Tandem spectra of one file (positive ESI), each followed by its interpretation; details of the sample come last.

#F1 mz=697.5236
86.0973	56
146.9809	108
474.4659	76
492.4781	75
514.4596	2676
638.4522	4004 [C34H66NNaO6P+ loss of C3H9N]
697.5260	10000 [C37H75N2NaO6P+ (precursor)]
-> [M+Na]+ of SM 32:1;O2, C37H75N2O6P. RT = 307 s

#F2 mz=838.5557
337.2765	133
339.2897	10000 [C21H39O3+]
385.2740	4717 [C25H37O3+]
387.2868	128
649.3428	128
649.5226	358
655.4702	191
655.4995	178
698.5379	109
778.4462	106
779.4675	532
780.5475	202
785.5138	573 [C46H74O8P+ loss of 2 H2O + NH3]
785.5470	167
803.5236	2188 [C46H76O9P+ loss of H2O + NH3]
820.5660	105
821.5352	3779 [C46H78O10P+ loss of NH3]
838.5566	8477 [C46H81NO10P+ (precursor)]
-> Ion formula probably C46H81NO10P+. RT = 308 s

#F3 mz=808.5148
184.0723	503
207.9980	116
313.2716	190
385.2752	150
398.2686	150
540.4669	184
567.4384	122
603.5351	272
623.5026	10000
625.4780	226
625.5147	820 [C41H69O4+ loss of C3H6NO6P]
664.4678	280
667.5317	113
691.4251	297
723.5388	735
723.5685	104
749.5106	1438 [C43H74O8P+ loss of CHNO2]
750.5040	789 [C42H73NO8P+ loss of C2H2O2]
808.5145	5881 [C44H75NO10P+ (precursor)]
-> Lipid: PS 38:6 (C44H74NO10P, [M+H]+). RT = 316 s

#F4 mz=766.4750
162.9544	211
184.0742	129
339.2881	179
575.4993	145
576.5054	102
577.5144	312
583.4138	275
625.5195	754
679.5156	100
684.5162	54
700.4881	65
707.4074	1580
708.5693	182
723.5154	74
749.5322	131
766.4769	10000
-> Unassigned. RT = 318 s

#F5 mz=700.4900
146.9808	425 [C2H5NaO4P+]
184.0732	70
495.4395	553
517.4222	1012
517.4770	69
641.4147	1594 [C33H63NaO8P+ loss of C3H9N]
641.4656	148
698.2402	87
700.4886	10000 [C36H72NNaO8P+ (precursor)]
-> Lipid PC 28:0 (C36H72NO8P, [M+Na]+), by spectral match. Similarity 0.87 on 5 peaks. RT = 320 s

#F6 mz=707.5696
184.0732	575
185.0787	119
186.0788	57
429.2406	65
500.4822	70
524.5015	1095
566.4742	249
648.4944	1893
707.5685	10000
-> Unknown. RT = 321 s

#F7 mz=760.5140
184.0723	645
324.2497	108
339.2892	226
575.5034	10000 [C37H67O4+ loss of C3H8NO6P]
619.4709	229
700.5443	124
760.5140	5200 [C40H75NO10P+ (precursor)]
-> phosphatidylserine; PS 34:2; C40H74NO10P; [M+H]+. Sum composition; the individual chains are not resolved. RT = 322 s

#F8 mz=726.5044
146.9807	401 [C2H5NaO4P+]
439.2224	51
521.4567	591 [C33H61O4+]
543.4384	1642
667.4312	2115 [C35H65NaO8P+ loss of C3H9N]
724.1608	85
726.5050	10000 [C38H74NNaO8P+ (precursor)]
-> [M+Na]+ of PC 30:1, C38H74NO8P. RT = 330 s

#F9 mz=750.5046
146.9801	163
184.0717	56
545.4548	270
565.5071	62
567.4385	1813
691.4311	1592 [C37H65NaO8P+ loss of C3H9N]
748.0919	70
750.5057	10000 [C40H74NNaO8P+ (precursor)]
-> Ion C40H74NNaO8P+, likely [M+Na]+ of C40H74NO8P; structure open. Class: Glycerophospholipids. RT = 331 s

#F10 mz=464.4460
74.0980	1251
74.1075	468
135.1205	361
141.1626	231
149.0217	515
149.1360	285
171.1374	660 [C10H19O2+]
191.1105	322
236.2310	119
252.2675	1692 [C17H34N+]
264.2682	10000 [C18H34N+]
282.2859	1109
289.1783	896
289.2095	396
429.3656	966
434.4362	486 [C29H56NO+ loss of CH2O]
446.3715	1722
446.4217	164
447.1106	493
447.3480	4834
447.4197	822 [C30H55O2+ loss of NH3]
464.4467	8223 [C30H58NO2+ (precursor)]
-> Cer 18:1;O2/12:0, C30H59NO3, [M+H-H2O]+; ceramide by its class-specific fragments. RT = 332 s

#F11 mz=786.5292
184.0723	956
339.2885	187
601.5193	10000 [C39H69O4+ loss of C3H8NO6P]
645.4879	201
667.4301	154
726.5040	653 [C40H73NO8P+ loss of C2H4O2]
728.5195	355
786.5289	6592 [C42H77NO10P+ (precursor)]
-> Fragments are those of a phosphatidylserine. Mass fits PS 36:3, C42H76NO10P, as [M+H]+. Only the total of carbons and double bonds is known. RT = 334 s

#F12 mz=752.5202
146.9819	332 [C2H5NaO4P+]
439.2224	74
547.4733	518 [C35H63O4+]
569.4567	1780
693.4498	2278 [C37H67NaO8P+ loss of C3H9N]
750.1005	106
752.5222	10000 [C40H76NNaO8P+ (precursor)]
-> Ion C40H76NNaO8P+, likely [M+Na]+ of C40H76NO8P; structure open. Class: Glycerophospholipids. RT = 338 s

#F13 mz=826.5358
146.9810	80 [C2H5NaO4P+]
621.4888	173 [C41H65O4+]
643.4698	1836
767.4630	1678 [C43H69NaO8P+ loss of C3H9N]
826.5377	10000 [C46H78NNaO8P+ (precursor)]
-> Ion C46H78NNaO8P+, likely [M+Na]+ of C46H78NO8P; structure open. Class: Glycerophospholipids. RT = 338 s

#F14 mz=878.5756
184.0723	367
313.2734	434 [C19H37O3+]
518.4902	133
536.5051	424 [C34H66NO3+]
601.5198	10000 [C39H69O4+]
860.6106	475
861.5494	1409 [C45H82O13P+ loss of NH3]
878.5710	2793 [C45H85NO13P+ (precursor)]
-> phosphatidylinositol; PI 36:3; C45H81O13P; [M+NH4]+. Sum composition; the individual chains are not resolved. RT = 341 s

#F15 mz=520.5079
74.0980	118
177.1145	106
236.2379	126
252.2683	692 [C17H34N+]
256.2656	219
264.2686	8848 [C18H34N+]
282.2789	1226 [C18H36NO+]
443.2707	147
490.5014	397
502.4981	1050 [C34H64NO+ loss of H2O]
503.3089	123
503.3820	89
518.8407	238
520.5082	10000 [C34H66NO2+ (precursor)]
-> ceramide; Cer 18:1;O2/16:0; C34H67NO3; [M+H-H2O]+. RT = 342 s

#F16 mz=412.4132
57.0725	71
71.0900	113
212.2007	58
212.2375	3059 [C14H30N+]
227.1999	2279 [C14H27O2+ loss of C12H27N]
230.2481	930 [C14H32NO+ loss of C12H22O]
324.3418	54
394.4051	326 [C26H52NO+ loss of H2O]
412.4153	10000 [C26H54NO2+ (precursor)]
-> Ion C26H54NO2+, likely [M+H]+ of C26H53NO2; structure open. RT = 347 s.
Candidates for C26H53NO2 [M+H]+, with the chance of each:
CCCCCCCCCCCCNCCOC(=O)CCCCCCCCCCC (in silico) (0.14)
other (0.86)

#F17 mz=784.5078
164.0078	50
184.0731	1346
185.0755	171
186.0776	128
207.9975	1154
264.0541	61
339.2929	50
519.4055	66 [C32H55O5+]
577.5182	602 [C37H69O4+]
599.5032	992 [C39H67O4+ loss of C3H8NO6P]
601.4109	75 [C36H57O7+ loss of C6H18NO3P]
621.4856	59
643.4698	357 [C36H68O7P+ loss of C6H7NO3]
643.5282	201 [C41H71O5+ loss of CH4NO5P]
697.4792	316 [C39H70O8P+ loss of C3H5NO2]
741.4479	234
780.5540	207
782.0089	114
784.5114	10000 [C42H75NO10P+ (precursor)]
-> phosphatidylserine; PS 36:4; C42H74NO10P; [M+H]+. Sum composition; the individual chains are not resolved. RT = 348 s

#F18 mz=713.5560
86.0965	71
124.9987	220
146.9807	118
166.0631	51
184.0717	1483
264.2680	66
508.5084	132 [C33H66NO2+]
530.4911	1113
572.4745	1158
654.4837	2137 [C35H70NNaO6P+ loss of C3H9N]
713.5553	10000 [C38H79N2NaO6P+ (precursor)]
-> Ion C38H79N2NaO6P+, likely [M+Na]+ of C38H79N2O6P; structure open. Class: Sphingolipids. RT = 350 s

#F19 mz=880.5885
184.0738	145
538.5192	172
556.5312	256
603.5341	10000 [C39H71O4+]
793.4750	391
845.5458	106
863.5671	1210 [C45H84O13P+ loss of NH3]
863.6277	177
880.5894	2174 [C45H87NO13P+ (precursor)]
-> phosphatidylinositol; PI 36:2; C45H83O13P; [M+NH4]+. RT = 352 s

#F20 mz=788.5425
184.0727	184
265.2523	123
339.2889	117
352.2853	120
603.5355	10000 [C39H71O4+ loss of C3H8NO6P]
647.5040	1816
730.5395	431 [C40H77NO8P+ loss of C2H2O2]
788.5424	5068 [C42H79NO10P+ (precursor)]
-> Level 3: PS 36:2 | C42H78NO10P | [M+H]+. RT = 357 s

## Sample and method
Sample origin: Homo sapiens
Genotype: GCKR wild type overexpression
Dose: 200 uM
Method: QTOF positive mode
Time: 24 h
Strain: Huh7 Lok cell line
Treatment: oleic acid
Material: cells
Medium: delipidated serum DMEM
Project: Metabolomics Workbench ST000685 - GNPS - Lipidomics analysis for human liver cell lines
Tags: Metabolomics Workbench, ST000685, MS analysis
